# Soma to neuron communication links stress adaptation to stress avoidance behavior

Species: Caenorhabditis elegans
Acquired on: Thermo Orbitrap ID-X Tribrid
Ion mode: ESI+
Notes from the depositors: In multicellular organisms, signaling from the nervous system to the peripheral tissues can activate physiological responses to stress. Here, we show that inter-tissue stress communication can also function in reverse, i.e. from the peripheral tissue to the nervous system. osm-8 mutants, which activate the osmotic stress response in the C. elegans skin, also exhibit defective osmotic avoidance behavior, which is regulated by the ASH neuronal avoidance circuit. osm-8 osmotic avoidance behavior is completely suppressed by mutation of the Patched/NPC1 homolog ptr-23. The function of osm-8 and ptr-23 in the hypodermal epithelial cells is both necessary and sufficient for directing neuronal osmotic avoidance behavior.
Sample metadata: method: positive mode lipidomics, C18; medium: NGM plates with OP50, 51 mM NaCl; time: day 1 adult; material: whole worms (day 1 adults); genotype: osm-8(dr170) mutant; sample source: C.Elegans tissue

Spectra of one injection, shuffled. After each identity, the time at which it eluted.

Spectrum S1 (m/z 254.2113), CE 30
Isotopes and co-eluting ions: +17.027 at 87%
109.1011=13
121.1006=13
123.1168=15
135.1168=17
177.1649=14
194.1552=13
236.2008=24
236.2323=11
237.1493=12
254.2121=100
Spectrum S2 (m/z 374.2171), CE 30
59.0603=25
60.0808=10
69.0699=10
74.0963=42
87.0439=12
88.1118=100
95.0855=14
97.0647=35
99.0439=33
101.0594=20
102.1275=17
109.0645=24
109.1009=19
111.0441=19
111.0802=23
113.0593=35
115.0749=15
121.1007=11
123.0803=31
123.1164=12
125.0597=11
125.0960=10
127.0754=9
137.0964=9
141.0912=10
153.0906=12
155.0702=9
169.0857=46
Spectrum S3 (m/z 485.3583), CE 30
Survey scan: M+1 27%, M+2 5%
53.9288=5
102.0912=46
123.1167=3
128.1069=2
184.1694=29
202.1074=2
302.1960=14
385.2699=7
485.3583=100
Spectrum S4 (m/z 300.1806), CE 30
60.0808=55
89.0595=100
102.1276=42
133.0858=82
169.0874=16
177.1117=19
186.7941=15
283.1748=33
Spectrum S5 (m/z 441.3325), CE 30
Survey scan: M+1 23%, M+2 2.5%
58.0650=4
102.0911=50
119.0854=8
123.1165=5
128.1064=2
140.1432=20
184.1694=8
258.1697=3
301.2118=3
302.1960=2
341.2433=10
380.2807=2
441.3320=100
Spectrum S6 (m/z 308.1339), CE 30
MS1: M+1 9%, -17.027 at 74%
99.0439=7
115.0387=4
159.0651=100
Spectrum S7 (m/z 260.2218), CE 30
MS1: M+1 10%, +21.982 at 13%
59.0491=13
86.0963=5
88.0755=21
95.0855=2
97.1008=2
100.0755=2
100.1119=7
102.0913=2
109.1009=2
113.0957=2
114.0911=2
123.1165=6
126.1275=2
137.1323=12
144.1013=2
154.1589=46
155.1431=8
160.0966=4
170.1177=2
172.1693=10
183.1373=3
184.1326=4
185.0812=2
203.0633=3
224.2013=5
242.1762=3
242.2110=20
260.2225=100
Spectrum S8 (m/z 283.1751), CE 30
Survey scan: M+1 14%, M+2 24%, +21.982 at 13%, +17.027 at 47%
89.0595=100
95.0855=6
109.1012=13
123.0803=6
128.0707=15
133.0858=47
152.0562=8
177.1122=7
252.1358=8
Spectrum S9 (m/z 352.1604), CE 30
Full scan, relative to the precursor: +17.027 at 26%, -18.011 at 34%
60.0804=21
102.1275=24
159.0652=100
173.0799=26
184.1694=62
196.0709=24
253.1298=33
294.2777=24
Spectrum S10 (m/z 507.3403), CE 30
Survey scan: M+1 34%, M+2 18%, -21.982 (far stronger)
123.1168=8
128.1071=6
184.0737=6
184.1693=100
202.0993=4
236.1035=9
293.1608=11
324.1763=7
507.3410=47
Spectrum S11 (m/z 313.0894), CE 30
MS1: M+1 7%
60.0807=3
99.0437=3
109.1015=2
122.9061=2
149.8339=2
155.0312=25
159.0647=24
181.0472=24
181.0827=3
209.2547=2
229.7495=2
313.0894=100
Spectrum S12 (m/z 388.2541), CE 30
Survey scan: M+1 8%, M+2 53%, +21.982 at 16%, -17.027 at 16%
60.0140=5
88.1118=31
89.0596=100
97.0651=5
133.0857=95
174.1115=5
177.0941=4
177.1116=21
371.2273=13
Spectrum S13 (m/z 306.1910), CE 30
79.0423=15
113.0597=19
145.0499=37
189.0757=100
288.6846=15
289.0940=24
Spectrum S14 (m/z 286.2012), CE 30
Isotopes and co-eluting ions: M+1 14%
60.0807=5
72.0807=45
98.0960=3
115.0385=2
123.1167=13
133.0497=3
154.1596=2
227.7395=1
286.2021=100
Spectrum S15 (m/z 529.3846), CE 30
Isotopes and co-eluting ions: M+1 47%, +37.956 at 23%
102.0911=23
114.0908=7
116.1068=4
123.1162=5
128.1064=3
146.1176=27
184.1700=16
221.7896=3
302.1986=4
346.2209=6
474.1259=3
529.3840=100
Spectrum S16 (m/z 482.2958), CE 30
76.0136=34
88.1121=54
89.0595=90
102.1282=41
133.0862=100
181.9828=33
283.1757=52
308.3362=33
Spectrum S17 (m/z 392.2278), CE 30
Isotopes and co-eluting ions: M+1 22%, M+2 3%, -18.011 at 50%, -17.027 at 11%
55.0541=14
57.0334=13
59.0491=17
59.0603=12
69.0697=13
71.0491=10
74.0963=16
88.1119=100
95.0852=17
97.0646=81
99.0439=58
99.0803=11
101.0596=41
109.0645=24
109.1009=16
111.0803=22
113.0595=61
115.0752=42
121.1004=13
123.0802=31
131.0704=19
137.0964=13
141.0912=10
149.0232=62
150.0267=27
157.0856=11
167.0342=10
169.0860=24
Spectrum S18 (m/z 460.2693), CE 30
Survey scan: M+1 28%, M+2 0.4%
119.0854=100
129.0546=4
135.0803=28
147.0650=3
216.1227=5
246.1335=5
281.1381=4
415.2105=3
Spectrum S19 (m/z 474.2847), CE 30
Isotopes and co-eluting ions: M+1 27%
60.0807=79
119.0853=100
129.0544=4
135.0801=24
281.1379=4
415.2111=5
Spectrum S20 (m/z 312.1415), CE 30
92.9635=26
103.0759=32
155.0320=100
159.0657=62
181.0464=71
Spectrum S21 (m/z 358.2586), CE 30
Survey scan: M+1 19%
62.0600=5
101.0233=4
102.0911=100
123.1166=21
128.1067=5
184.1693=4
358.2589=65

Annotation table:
S1 (254.2113): Ion formula C15H28NO2+; adduct and structure open. tR 0.8 min.
S2 (374.2171): Ion formula C18H32NO7+; adduct and structure open. tR 0.1 min.
S3 (485.3583): Ion formula C26H49N2O6+; adduct and structure open. Class: Piperidines. tR 0.8 min.
S4 (300.1806): Ion formula C15H26NO5+; adduct and structure open. tR 0.7 min.
S5 (441.3325): Ion C24H45N2O5+, likely [M+H]+ of C24H44N2O5; structure open. Class: Piperidines. tR 0.7 min.
Possible structures for C24H44N2O5 [M+H]+ (probability): CC1(C)CC(OC(=O)CCC(=O)OC2CC(C)(C)N(CCO)C(C)(C)C2)CC(C)(C)N1 (in silico): 12%; something else: 88%
S6 (308.1339): Ion C12H22NO8+, likely [M+NH4]+ of C12H18O8; structure open. tR 0.7 min.
Possible structures for C12H18O8 [M+NH4]+ (probability): 2,3-diacetyloxypropyl 2-acetyloxypropanoate, CC(=O)OCC(COC(=O)C(C)OC(C)=O)OC(C)=O: 11%; 2-(3-acetyloxypropanoyloxy)ethyl 3-acetyloxypropanoate, CC(=O)OCCC(=O)OCCOC(=O)CCOC(C)=O: 8%; CC(=O)OCC(COC(C)=O)OC(=O)C(C)OC(C)=O (in silico): 3%; 5-(1,3-diacetyloxypropan-2-yloxy)-5-oxopentanoic acid, CC(=O)OCC(COC(C)=O)OC(=O)CCCC(=O)O: 3%; something else: 75%
S7 (260.2218): Ion C14H30NO3+, likely [M+H]+ of C14H29NO3; structure open. tR 0.8 min.
S8 (283.1751): Best structure, with high confidence: Hexaethylene glycol, OCCOCCOCCOCCOCCOCCO (C12H26O7, [M+H]+). tR 0.7 min.
Possible structures for C12H26O7 [M+H]+ (probability): Hexaethylene glycol, OCCOCCOCCOCCOCCOCCO: 91%; something else: 9%
S9 (352.1604): Ion formula C14H26NO9+; adduct and structure open. tR 0.7 min.
S10 (507.3403): Ion C26H48N2NaO6+, likely [M+Na]+ of C26H48N2O6; structure open. Another ion of the same compound would help confirm this. tR 0.8 min.
S11 (313.0894): Ion C12H18NaO8+, likely [M+Na]+ of C12H18O8; structure open. tR 0.8 min.
Possible structures for C12H18O8 [M+Na]+ (probability): COC(=O)CCC(=O)OCCOC(=O)CCC(=O)OC: 17%; 2-(2-acetyloxypropanoyloxy)ethyl 2-acetyloxypropanoate, CC(=O)OC(C)C(=O)OCCOC(=O)C(C)OC(C)=O: 11%; 2,3-diacetyloxypropyl 2-acetyloxypropanoate, CC(=O)OCC(COC(=O)C(C)OC(C)=O)OC(C)=O: 10%; 2-(3-acetyloxypropanoyloxy)ethyl 3-acetyloxypropanoate, CC(=O)OCCC(=O)OCCOC(=O)CCOC(C)=O: 9%; something else: 53%
S12 (388.2541): Ion formula C16H38NO9+; adduct and structure open. Class: Organooxygen compounds. tR 0.7 min.
S13 (306.1910): Ion formula C14H28NO6+; adduct and structure open. tR 0.7 min.
S14 (286.2012): Ion formula C15H28NO4+; adduct and structure open. Class: Fatty Acyls. tR 0.7 min.
S15 (529.3846): Ion formula C28H53N2O7+; adduct and structure open. tR 0.8 min.
S16 (482.2958): Ion formula C22H44NO10+; adduct and structure open. tR 0.6 min.
S17 (392.2278): Ion formula C18H34NO8+; adduct and structure open. tR 0.2 min.
S18 (460.2693): Formula only (level 4): ion C26H38NO6+; adduct uncertain. tR 0.7 min.
S19 (474.2847): Level 4: C27H40NO6+. tR 0.7 min.
S20 (312.1415): Ion formula C13H23NNaO6+; adduct and structure open. Another ion of the same compound would help confirm this. tR 0.8 min.
S21 (358.2586): Best ion formula, uncertain: C19H36NO5+. tR 0.9 min.
